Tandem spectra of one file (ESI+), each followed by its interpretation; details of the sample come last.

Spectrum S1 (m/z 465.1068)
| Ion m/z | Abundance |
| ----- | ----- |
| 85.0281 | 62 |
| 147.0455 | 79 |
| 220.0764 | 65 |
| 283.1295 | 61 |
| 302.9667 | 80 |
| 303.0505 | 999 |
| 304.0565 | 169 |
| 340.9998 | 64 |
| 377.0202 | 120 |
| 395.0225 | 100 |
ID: Ion formula C21H21O12+; adduct and structure open. Eluted at 1.0 min.
Peaks:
  m/z 85.0281 C4H5O2+
  m/z 303.0505 C15H11O7+ (loss of C6H10O5)

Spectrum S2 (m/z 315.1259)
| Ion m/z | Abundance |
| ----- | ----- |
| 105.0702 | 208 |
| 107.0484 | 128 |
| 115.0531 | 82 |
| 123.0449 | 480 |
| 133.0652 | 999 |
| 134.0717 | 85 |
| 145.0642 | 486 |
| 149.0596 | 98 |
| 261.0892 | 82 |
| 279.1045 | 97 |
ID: Ion C18H19O5+, likely [M+H]+ of C18H18O5; structure open. Likely class: Furanoid lignans. Eluted at 2.4 min.
Ranked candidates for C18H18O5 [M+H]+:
  5-Hydroxyenterolactone, O=C1OCC(Cc2cccc(O)c2)C1Cc1cc(O)cc(O)c1, p=0.21
  4'-Hydroxyenterolactone, O=C1OCC(Cc2ccc(O)c(O)c2)C1Cc1cccc(O)c1, p=0.10
  4-Hydroxyenterolactone, O=C1OCC(Cc2cccc(O)c2)C1Cc1ccc(O)c(O)c1, p=0.08
  2-Hydroxyenterolactone, O=C1OCC(Cc2cccc(O)c2)C1Cc1cccc(O)c1O, p=0.04
  6-Hydroxyenterolactone, O=C1OCC(Cc2cccc(O)c2)C1Cc1cc(O)ccc1O, p=0.04
  other, p=0.53
Peaks:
  m/z 105.0702 C8H9+
  m/z 107.0484 C7H7O+
  m/z 123.0449 C7H7O2+ (loss of C11H12O3)
  m/z 133.0652 C9H9O+ (loss of C9H10O4)
  m/z 145.0642 C10H9O+ (loss of C8H10O4)
  m/z 149.0596 C9H9O2+ (loss of C9H10O3)

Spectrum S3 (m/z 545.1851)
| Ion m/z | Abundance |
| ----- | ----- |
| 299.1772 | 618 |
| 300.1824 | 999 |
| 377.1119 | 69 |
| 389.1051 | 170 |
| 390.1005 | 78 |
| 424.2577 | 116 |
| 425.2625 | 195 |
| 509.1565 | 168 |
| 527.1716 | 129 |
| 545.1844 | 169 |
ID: Formula only (level 4): C23H23F3N10OS, [M+H]+. Eluted at 3.7 min.
Peaks:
  m/z 300.1824 C16H22N5O+
  m/z 390.1005 C18H15F3N5S+ (loss of C5H9N5O)
  m/z 509.1565 C23H21F2N9OS+•
  m/z 527.1716 C23H22F3N10S+ (loss of H2O)
  m/z 545.1844 C23H24F3N10OS+ (precursor)

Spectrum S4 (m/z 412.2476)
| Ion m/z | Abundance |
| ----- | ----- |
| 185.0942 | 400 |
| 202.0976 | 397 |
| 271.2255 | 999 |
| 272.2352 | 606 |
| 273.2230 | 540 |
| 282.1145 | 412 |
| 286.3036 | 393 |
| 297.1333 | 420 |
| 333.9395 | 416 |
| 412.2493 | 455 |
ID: Fragments are those of a lysophosphatidylethanolamine. Mass fits LPE 13:0, C18H38NO7P, as [M+H]+. Eluted at 5.1 min.
Peaks:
  m/z 185.0942 C6H18O4P+
  m/z 412.2493 C18H39NO7P+ (precursor)

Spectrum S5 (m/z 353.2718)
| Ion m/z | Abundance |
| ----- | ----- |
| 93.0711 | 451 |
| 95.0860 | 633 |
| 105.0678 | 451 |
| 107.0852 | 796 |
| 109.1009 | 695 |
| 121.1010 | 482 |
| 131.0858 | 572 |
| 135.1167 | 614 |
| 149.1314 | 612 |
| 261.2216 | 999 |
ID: Ion C21H37O4+, likely [M+H]+ of C21H36O4; structure open. Eluted at 6.5 min.
Peaks:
  m/z 95.0860 C7H11+
  m/z 107.0852 C8H11+
  m/z 109.1009 C8H13+
  m/z 121.1010 C9H13+
  m/z 131.0858 C10H11+
  m/z 135.1167 C10H15+
  m/z 261.2216 C18H29O+ (loss of C3H8O3)

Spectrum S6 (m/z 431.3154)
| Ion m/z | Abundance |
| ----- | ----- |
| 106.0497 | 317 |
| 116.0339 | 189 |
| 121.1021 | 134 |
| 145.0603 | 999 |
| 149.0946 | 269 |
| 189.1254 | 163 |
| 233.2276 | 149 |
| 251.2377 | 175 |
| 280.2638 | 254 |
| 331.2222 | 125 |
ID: Ion C22H43N2O6+, likely [M+H]+ of C22H42N2O6; structure open. Eluted at 7.2 min.
Ranked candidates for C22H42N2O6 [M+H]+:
  N-3-hydroxy-13-methyl-hexadecanoyl glycyl-serine, CC(C)CCCCCCCCCCCC(O)CC(=O)NCC(=O)NC(CO)C(=O)O, p=0.30
  CCCCCCCCCCCCCCC(O)CC(=O)NCC(=O)NC(CO)C(=O)O (in silico), p=0.05
  other, p=0.65
Peaks:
  m/z 106.0497 C3H8NO3+
  m/z 116.0339 C4H6NO3+
  m/z 121.1021 C9H13+
  m/z 145.0603 C5H9N2O3+
  m/z 251.2377 C17H31O+ (loss of C5H12N2O5)
  m/z 280.2638 C18H34NO+ (loss of C4H9NO5)
  m/z 331.2222 C16H31N2O5+ (loss of C6H12O)

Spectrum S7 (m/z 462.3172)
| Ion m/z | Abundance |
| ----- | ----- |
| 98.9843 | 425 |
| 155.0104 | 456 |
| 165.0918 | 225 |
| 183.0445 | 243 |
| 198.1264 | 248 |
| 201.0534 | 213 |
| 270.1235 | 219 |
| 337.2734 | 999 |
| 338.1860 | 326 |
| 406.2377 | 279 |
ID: Ion C29H40N3O2+, likely [M+H]+ of C29H39N3O2; structure open. Eluted at 8.0 min.
Ranked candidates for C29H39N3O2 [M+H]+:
  echinulin, C=CC(C)(C)c1[nH]c2c(CC=C(C)C)cc(CC=C(C)C)cc2c1CC1N=C(O)C(C)N=C1O, p=0.10
  C=CC(C)(C)c1[nH]c2cc(CC=C(C)C)c(CC=C(C)C)cc2c1CC1NC(=O)C(C)NC1=O, p=0.03
  variecolorin L, C=CC(C)(C)c1[nH]c2ccc(CC=C(C)C)c(CC=C(C)C)c2c1CC1NC(=O)C(C)NC1=O, p=0.03
  other, p=0.84
Peaks:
  m/z 165.0918 C10H13O2+
  m/z 183.0445 C12H7O2+
  m/z 201.0534 C10H7N3O2+•
  m/z 270.1235 C15H16N3O2+ (loss of C14H24)
  m/z 337.2734 C19H35N3O2+•
  m/z 338.1860 C20H24N3O2+ (loss of C9H16)

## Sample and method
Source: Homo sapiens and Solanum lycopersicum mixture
MS platform: maXis
Serum percent: 20
Extract: 70/30 methanol/water, SPE Oasis HLB
Material: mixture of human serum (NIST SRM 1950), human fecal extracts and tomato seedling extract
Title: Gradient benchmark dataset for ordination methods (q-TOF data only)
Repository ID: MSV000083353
